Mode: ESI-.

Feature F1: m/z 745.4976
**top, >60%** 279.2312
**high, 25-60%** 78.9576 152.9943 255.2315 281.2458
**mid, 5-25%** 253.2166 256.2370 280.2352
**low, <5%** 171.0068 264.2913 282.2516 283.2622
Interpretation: Fragments are those of a phosphatidylglycerol (or its isomer BMP). Mass fits PG 34:2, C40H75O10P, as [M-H]-.
Assigned peaks: 281.2458: C18H33O2-; 279.2312: C18H31O2-; 255.2315: C16H31O2-; 152.9943: C3H6O5P-; 78.9576: O3P-

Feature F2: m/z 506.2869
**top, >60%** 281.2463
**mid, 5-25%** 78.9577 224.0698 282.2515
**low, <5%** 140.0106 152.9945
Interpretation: Ion C24H45NO8P-, likely [M-H]- of C24H46NO8P; structure open. Class: Glycerophospholipids.
Possible structures for C24H46NO8P [M-H]- (probability): 0.15 CCCCCCCCC=CCCCCCCCC(=O)OCC(COP(=O)(O)OCCN)OC=O (in silico); 0.08 CCCCCCCCC=CCCCCCCCC(=O)OC(COC=O)COP(=O)(O)OCCN (in silico); 0.77 not listed
Assigned peaks: 281.2463: C18H33O2-; 224.0698: C14H10NO2-; 152.9945: C3H6O5P-; 78.9577: O3P-

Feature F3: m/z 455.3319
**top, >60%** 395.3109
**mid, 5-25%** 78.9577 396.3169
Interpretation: Unknown.

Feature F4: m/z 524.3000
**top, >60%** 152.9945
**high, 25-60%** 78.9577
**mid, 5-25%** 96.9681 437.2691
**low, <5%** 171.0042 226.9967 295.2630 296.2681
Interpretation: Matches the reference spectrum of LPS 18:0: C24H48NO9P, ion [M-H]-. Branching and the place of the chain on the backbone are not determined.
Assigned peaks: 171.0042: C3H8O6P-; 152.9945: C3H6O5P-; 78.9577: O3P-

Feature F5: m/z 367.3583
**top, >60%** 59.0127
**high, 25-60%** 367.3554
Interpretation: Ion C24H47O2-, likely [M-H]- of C24H48O2; structure open.
Assigned peaks: 367.3554: precursor; 59.0127: C2H3O2-

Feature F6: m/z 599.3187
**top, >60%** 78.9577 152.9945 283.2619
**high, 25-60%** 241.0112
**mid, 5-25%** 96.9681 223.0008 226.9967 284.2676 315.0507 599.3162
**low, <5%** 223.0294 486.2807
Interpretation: [M-H]- of LPI 18:0, C27H53O12P (rule-based lipid annotation). Branching and the place of the chain on the backbone are not determined.
Assigned peaks: 599.3162: precursor; 283.2619: C18H35O2-; 152.9945: C3H6O5P-; 96.9681: H2O4P-; 78.9577: O3P-

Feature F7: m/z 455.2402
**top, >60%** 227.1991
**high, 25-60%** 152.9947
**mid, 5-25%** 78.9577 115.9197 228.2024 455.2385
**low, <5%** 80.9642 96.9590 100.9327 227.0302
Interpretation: Lipid: LPG 14:0 (C20H41O9P, [M-H]-).
Assigned peaks: 455.2385: precursor; 227.1991: C14H27O2-; 152.9947: C3H6O5P-; 78.9577: O3P-

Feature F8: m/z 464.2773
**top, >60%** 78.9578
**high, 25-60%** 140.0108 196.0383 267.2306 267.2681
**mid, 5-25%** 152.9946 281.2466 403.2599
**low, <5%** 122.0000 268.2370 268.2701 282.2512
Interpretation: Fragments are those of a lysophosphatidylethanolamine. Mass fits LPE 17:1, C22H44NO7P, as [M-H]-.
Assigned peaks: 403.2599: C21H40O5P- (CH3NO2 lost); 267.2681: C18H35O- (C4H8NO6P lost); 267.2306: C17H31O2- (C5H12NO5P lost); 152.9946: C3H6O5P-; 140.0108: C2H7NO4P-; 122.0000: C2H5NO3P-; 78.9578: O3P-

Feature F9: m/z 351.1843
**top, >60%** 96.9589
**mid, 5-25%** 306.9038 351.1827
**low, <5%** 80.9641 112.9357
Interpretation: Ion C16H31O6S-, likely [M-H]- of C16H32O6S; structure open.
Possible structures for C16H32O6S [M-H]- (probability): 0.10 2-sulfooxyhexadecanoic acid, CCCCCCCCCCCCCCC(OS(=O)(=O)O)C(=O)O; 0.90 not listed
Assigned peaks: 351.1827: precursor; 96.9589: HO4S-

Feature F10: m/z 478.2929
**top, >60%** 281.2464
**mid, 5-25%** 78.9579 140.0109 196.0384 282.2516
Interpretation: Level 3: LPE 18:1 | C23H46NO7P | [M-H]-. The chain is known only by its carbons and double bonds.
Assigned peaks: 281.2464: C18H33O2- (C5H12NO5P lost); 140.0109: C2H7NO4P-; 78.9579: O3P-

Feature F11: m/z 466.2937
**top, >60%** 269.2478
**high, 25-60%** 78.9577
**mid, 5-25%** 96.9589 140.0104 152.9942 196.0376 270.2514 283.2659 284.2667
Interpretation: [M-H]- of LPE 17:0, C22H46NO7P (rule-based lipid annotation). The spectrum gives chain length, not branching or attachment site.
Assigned peaks: 152.9942: C3H6O5P-; 140.0104: C2H7NO4P-; 78.9577: O3P-

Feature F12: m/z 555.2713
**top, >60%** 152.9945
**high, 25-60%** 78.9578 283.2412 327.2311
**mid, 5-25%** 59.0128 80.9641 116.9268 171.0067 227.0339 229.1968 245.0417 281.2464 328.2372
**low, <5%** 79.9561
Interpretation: Level 3: LPG 22:6 | C28H45O9P | [M-H]-. The chain is known only by its carbons and double bonds.
Assigned peaks: 327.2311: C22H31O2-; 283.2412: C21H31-; 281.2464: C18H33O2-; 245.0417: C6H14O8P-; 227.0339: C13H7O4-; 152.9945: C3H6O5P-; 78.9578: O3P-; 59.0128: C2H3O2-

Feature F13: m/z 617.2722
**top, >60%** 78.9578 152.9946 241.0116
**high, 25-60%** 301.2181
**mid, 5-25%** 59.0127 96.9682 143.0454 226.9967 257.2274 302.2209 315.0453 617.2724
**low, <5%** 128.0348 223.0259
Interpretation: Tentative: LPI 20:5 (C29H47O12P, [M-H]-). The chain is known only by its carbons and double bonds.
Assigned peaks: 617.2724: precursor; 315.0453: C9H16O10P-; 152.9946: C3H6O5P-; 96.9682: H2O4P-; 78.9578: O3P-

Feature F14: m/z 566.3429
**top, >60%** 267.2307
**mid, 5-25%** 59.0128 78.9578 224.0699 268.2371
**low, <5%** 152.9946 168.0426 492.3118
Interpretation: The ion is C27H53NO9P-.
Assigned peaks: 267.2307: C17H31O2-; 224.0699: C14H10NO2-; 152.9946: C3H6O5P-; 78.9578: O3P-; 59.0128: C2H3O2-

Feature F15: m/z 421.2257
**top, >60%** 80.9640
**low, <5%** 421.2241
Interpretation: Ion C20H37O7S-, likely [M-H]- of C20H38O7S; structure open.
Possible structures for C20H38O7S [M-H]- (probability): 0.30 Docusate, CCCCC(CC)COC(=O)CC(C(=O)OCC(CC)CCCC)S(=O)(=O)O; 0.12 1,4-dioctoxy-1,4-dioxobutane-2-sulfonic acid, CCCCCCCCOC(=O)CC(C(=O)OCCCCCCCC)S(=O)(=O)O; 0.08 CC(COC(=O)CC(C(=O)OCC(C)CC(C)(C)C)S(=O)(=O)O)CC(C)(C)C; 0.07 3,4-bis(2-ethylhexoxy)-1,4-dioxobutane-1-sulfonic acid, CCCCC(CC)COC(=O)C(CC(=O)S(=O)(=O)O)OCC(CC)CCCC; 0.04 1,4-bis(6-methylheptoxy)-1,4-dioxobutane-2-sulfonic acid, CC(C)CCCCCOC(=O)CC(C(=O)OCCCCCC(C)C)S(=O)(=O)O; 0.39 not listed
Assigned peaks: 421.2241: precursor; 80.9640: HO3S-

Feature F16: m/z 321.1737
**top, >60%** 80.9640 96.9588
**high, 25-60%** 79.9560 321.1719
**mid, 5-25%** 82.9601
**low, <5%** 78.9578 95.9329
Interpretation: Ion C15H29O5S-, likely [M-H]- of C15H30O5S; structure open.
Assigned peaks: 321.1719: precursor; 96.9588: HO4S-; 80.9640: HO3S-

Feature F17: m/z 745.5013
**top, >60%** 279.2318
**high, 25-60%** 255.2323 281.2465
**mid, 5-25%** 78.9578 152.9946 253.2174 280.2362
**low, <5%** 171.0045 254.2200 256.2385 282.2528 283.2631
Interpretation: PG 16:0_18:2, C40H75O10P, [M-H]-; phosphatidylglycerol (or its isomer BMP) by its class-specific fragments. Double-bond positions are not determined.
Assigned peaks: 281.2465: C18H33O2-; 279.2318: C18H31O2-; 171.0045: C3H8O6P-; 152.9946: C3H6O5P-; 78.9578: O3P-

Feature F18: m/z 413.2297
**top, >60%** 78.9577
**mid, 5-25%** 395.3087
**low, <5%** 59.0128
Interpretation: Ion C18H38O8P-, likely [M-H]- of C18H39O8P; structure open. Class: Organic phosphoric acids and derivatives.
Possible structures for C18H39O8P [M-H]- (probability): 0.18 CCCCCCCCCCOCCOCCOCCOCCOP(=O)(O)O; 0.82 not listed
Assigned peaks: 78.9577: O3P-

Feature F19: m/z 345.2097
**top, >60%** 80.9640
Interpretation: Ion C18H33O4S-, likely [M-H]- of C18H34O4S; structure open.
Possible structures for C18H34O4S [M-H]- (probability): 0.13 1-oxooctadec-9-ene-1-sulfonic acid, CCCCCCCCC=CCCCCCCCC(=O)S(=O)(=O)O; 0.87 not listed
Assigned peaks: 80.9640: HO3S-

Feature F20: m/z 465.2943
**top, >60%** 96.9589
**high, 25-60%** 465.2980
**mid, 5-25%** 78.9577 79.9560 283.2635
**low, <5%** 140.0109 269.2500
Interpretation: No annotation.

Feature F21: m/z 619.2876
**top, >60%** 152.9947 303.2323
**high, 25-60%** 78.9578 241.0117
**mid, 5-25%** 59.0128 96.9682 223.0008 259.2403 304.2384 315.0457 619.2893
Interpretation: lysophosphatidylinositol; LPI 20:4; C29H49O12P; [M-H]-.
Assigned peaks: 619.2893: precursor; 315.0457: C9H16O10P-; 259.2403: C19H31-; 152.9947: C3H6O5P-; 96.9682: H2O4P-; 78.9578: O3P-; 59.0128: C2H3O2-

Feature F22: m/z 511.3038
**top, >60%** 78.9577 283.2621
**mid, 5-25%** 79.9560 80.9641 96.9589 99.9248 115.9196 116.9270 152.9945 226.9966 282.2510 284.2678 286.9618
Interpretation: Lipid: LPG 18:0 (C24H49O9P, [M-H]-).
Assigned peaks: 283.2621: C18H35O2-; 152.9945: C3H6O5P-; 78.9577: O3P-

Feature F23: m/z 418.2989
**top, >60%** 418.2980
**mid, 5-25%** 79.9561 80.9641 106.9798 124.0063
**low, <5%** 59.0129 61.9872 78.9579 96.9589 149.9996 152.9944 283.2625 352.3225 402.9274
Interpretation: The ion is C22H44NO4S-. Class: Fatty Acyls.
Assigned peaks: 418.2980: precursor; 283.2625: C18H35O2- (C4H9NO2S lost); 124.0063: C2H6NO3S-; 106.9798: C2H3O3S-; 96.9589: HO4S-; 80.9641: HO3S-; 59.0129: C2H3O2-

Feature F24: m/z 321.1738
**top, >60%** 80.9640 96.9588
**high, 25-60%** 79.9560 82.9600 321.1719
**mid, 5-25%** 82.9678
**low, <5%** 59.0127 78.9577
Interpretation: Ion C15H29O5S-, likely [M-H]- of C15H30O5S; structure open.
Assigned peaks: 321.1719: precursor; 96.9588: HO4S-; 80.9640: HO3S-

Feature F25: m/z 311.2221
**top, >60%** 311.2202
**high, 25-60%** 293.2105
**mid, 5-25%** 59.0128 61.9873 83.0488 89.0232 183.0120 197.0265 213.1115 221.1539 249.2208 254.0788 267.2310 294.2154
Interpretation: The ion is C18H31O4-. Class: Fatty Acyls.
Assigned peaks: 311.2202: precursor; 293.2105: C18H29O3- (H2O lost); 267.2310: C17H31O2- (CO2 lost); 249.2208: C17H29O- (CH2O3 lost); 221.1539: C14H21O2- (C4H10O2 lost); 213.1115: C11H17O4- (C7H14 lost); 89.0232: C3H5O3-; 83.0488: C5H7O-; 59.0128: C2H3O2-

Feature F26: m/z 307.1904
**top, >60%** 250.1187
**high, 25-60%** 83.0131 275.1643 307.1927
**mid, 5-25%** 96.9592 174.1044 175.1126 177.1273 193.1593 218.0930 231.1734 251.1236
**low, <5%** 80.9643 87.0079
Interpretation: Ion C18H27O4-, likely [M-H]- of C18H28O4; structure open.
Assigned peaks: 307.1927: precursor; 275.1643: C17H23O3- (CH4O lost); 250.1187: C14H18O4-•; 231.1734: C16H23O- (C2H4O3 lost); 218.0930: C13H14O3-•; 193.1593: C13H21O- (C5H6O3 lost); 177.1273: C12H17O- (C6H10O3 lost); 87.0079: C3H3O3-; 83.0131: C4H3O2-

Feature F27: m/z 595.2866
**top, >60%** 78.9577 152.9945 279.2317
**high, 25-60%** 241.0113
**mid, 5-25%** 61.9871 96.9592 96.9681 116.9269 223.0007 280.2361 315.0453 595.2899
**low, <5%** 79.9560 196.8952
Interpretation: Fragments are those of a lysophosphatidylinositol. Mass fits LPI 18:2, C27H49O12P, as [M-H]-. The chain is known only by its carbons and double bonds.
Assigned peaks: 595.2899: precursor; 315.0453: C9H16O10P-; 279.2317: C18H31O2-; 152.9945: C3H6O5P-; 96.9681: H2O4P-; 78.9577: O3P-

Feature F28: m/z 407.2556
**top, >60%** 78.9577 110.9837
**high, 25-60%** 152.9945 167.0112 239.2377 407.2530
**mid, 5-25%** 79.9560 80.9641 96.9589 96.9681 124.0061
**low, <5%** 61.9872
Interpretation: The ion is C20H40O6P-.
Assigned peaks: 407.2530: precursor; 152.9945: C3H6O5P-; 110.9837: CH4O4P-; 96.9681: H2O4P-; 78.9577: O3P-

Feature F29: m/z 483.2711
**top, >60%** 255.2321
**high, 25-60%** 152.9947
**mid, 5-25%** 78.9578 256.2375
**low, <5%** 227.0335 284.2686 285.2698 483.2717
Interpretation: [M-H]- of LPG 16:0, C22H45O9P (rule-based lipid annotation). Branching and the place of the chain on the backbone are not determined.
Assigned peaks: 483.2717: precursor; 255.2321: C16H31O2-; 152.9947: C3H6O5P-; 78.9578: O3P-

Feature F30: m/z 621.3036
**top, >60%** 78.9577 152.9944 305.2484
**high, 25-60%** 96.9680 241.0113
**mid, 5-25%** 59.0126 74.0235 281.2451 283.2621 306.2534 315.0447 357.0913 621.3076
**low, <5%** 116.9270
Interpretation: lysophosphatidylinositol; LPI 20:3; C29H51O12P; [M-H]-.
Assigned peaks: 357.0913: C12H22O10P-; 283.2621: C18H35O2-; 152.9944: C3H6O5P-; 96.9680: H2O4P-; 78.9577: O3P-; 59.0126: C2H3O2-

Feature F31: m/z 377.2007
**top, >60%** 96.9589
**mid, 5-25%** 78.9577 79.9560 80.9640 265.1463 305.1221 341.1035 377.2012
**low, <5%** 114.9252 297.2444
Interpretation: Ion C18H33O6S-, likely [M-H]- of C18H34O6S; structure open.
Possible structures for C18H34O6S [M-H]- (probability): 0.35 12-sulfooxyoctadec-9-enoic acid, CCCCCCC(CC=CCCCCCCCC(=O)O)OS(=O)(=O)O; 0.06 18-sulfooxyoctadec-9-enoic acid, O=C(O)CCCCCCCC=CCCCCCCCCOS(=O)(=O)O; 0.06 sulfo (Z)-octadec-9-eneperoxoate, CCCCCCCCC=CCCCCCCCC(=O)OOS(=O)(=O)O; 0.04 2-sulfooxyoctadec-9-enoic acid, CCCCCCCCC=CCCCCCCC(OS(=O)(=O)O)C(=O)O; 0.49 not listed
Assigned peaks: 377.2012: precursor; 265.1463: C12H25O4S- (C6H8O2 lost); 96.9589: HO4S-; 80.9640: HO3S-

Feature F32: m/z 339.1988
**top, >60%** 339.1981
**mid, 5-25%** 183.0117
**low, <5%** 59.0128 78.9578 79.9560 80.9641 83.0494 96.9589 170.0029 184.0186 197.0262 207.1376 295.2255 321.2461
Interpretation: Ion C19H31O3S-, likely [M-H]- of C19H32O3S; structure open.
Assigned peaks: 339.1981: precursor; 295.2255: C18H31O3- (CS lost); 207.1376: C13H19O2- (C6H12OS lost); 197.0262: C9H9O3S- (C10H22 lost); 184.0186: C8H8O3S-•; 183.0117: C8H7O3S- (C11H24 lost); 83.0494: C5H7O-; 80.9641: HO3S-; 59.0128: C2H3O2-

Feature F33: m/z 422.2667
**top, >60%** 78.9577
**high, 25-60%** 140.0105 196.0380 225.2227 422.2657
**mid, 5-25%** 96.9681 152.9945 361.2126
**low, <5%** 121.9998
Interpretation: The ion is C20H41NO6P-.
Assigned peaks: 422.2657: precursor; 361.2126: C18H34O5P- (C2H7NO lost); 152.9945: C3H6O5P-; 140.0105: C2H7NO4P-; 96.9681: H2O4P-; 78.9577: O3P-

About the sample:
Source given for the study: Rattus norvegicus
MS platform: Thermo Q Exactive HF-X Orbitrap
Preparation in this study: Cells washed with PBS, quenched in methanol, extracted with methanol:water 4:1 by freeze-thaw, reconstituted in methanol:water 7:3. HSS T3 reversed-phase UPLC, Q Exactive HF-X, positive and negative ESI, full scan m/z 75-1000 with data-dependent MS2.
Run details: method: negative ion mode, reversed phase HSS T3; chromatography: Reversed phase; ACQUITY UPLC HSS T3 (100 x 2.1mm,1.8um); material: Rat H9C2 cell line
Dataset: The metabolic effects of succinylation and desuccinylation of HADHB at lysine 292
